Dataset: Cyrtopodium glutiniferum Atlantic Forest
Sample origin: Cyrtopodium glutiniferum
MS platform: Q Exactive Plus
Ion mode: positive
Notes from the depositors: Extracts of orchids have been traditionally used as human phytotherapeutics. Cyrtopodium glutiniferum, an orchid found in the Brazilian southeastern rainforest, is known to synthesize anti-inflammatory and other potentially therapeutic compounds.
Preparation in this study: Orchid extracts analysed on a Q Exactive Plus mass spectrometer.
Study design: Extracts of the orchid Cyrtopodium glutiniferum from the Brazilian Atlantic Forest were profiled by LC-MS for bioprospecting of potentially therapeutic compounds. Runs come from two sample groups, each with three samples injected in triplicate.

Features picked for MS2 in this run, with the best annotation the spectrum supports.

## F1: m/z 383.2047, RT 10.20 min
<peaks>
(81.034 : 7) C5H5O+
(81.071 : 8) C6H9+
(85.029 : 17) C4H5O2+
(91.055 : 6)
(93.070 : 8) C7H9+
(95.086 : 21) C7H11+
(97.029 : 8) C5H5O2+
(105.071 : 32) C8H9+
(107.050 : 7) C7H7O+
(109.102 : 16) C8H13+
(119.086 : 26) C9H11+
(121.102 : 7)
(127.039 : 8) C6H7O3+
(133.102 : 42) C10H13+
(145.102 : 6)
(147.117 : 88) C11H15+
(161.133 : 8) C12H17+
(181.084 : 19) C8H14NaO3+
(187.061 : 16) C8H11O5+
(195.100 : 30) C9H16NaO3+
(203.119 : 15)
(203.180 : 163) C15H23+
(204.183 : 24)
(205.071 : 8) C8H13O6+
(211.095 : 8) C9H16NaO4+
(365.195 : 166) C18H30NaO6+
(366.196 : 36)
(383.205 : 999) precursor
</peaks>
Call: Likely formula C18H32O7 ([M+Na]+, ion C18H32NaO7+).

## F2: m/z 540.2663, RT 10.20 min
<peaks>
(67.055 : 149) C5H7+
(69.071 : 97) C5H9+
(81.071 : 166) C6H9+
(85.029 : 187) C4H5O2+
(91.055 : 104) C7H7+
(93.071 : 134) C7H9+
(95.086 : 586) C7H11+
(101.060 : 303) C5H9O2+
(109.102 : 166) C8H13+
(111.045 : 127) C6H7O2+
(113.097 : 168) C7H13O+
(119.086 : 183) C9H11+
(129.055 : 365) C6H9O3+
(133.102 : 126) C10H13+
(137.060 : 95) C8H9O2+
(147.066 : 157) C6H11O4+
(159.117 : 98) C12H15+
(161.133 : 100) C12H17+
(168.066 : 144) C8H10NO3+
(175.149 : 265) C13H19+
(185.133 : 107) C14H17+
(203.144 : 224) C14H19O+
(221.155 : 271) C14H21O2+
(239.165 : 614) C14H23O3+
(240.169 : 91)
(257.176 : 999) C14H25O4+
(258.179 : 144)
(275.186 : 449) C14H27O5+
</peaks>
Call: Ion formula probably C23H42NO13+.

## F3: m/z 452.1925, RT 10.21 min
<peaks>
(67.055 : 25)
(69.034 : 28)
(81.071 : 31)
(85.029 : 189) C4H5O2+
(88.107 : 23)
(95.086 : 33)
(97.029 : 101) C5H5O2+
(107.050 : 407) C7H7O+
(109.029 : 27)
(127.039 : 31)
(137.060 : 88) C8H9O2+
(145.050 : 31)
(161.060 : 36)
(167.071 : 22)
(181.065 : 100) C13H9O+
(195.080 : 24)
(198.068 : 27)
(209.061 : 74) C14H9O2+
(213.092 : 346) C14H13O2+
(214.096 : 24)
(226.064 : 22)
(237.149 : 78)
(241.086 : 562) C15H13O3+
(242.091 : 105)
(255.161 : 87) C14H23O4+
(273.113 : 999) C16H17O4+
(274.117 : 163)
(291.122 : 45)
</peaks>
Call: Likely formula C22H26O9 ([M+NH4]+, ion C22H30NO9+).
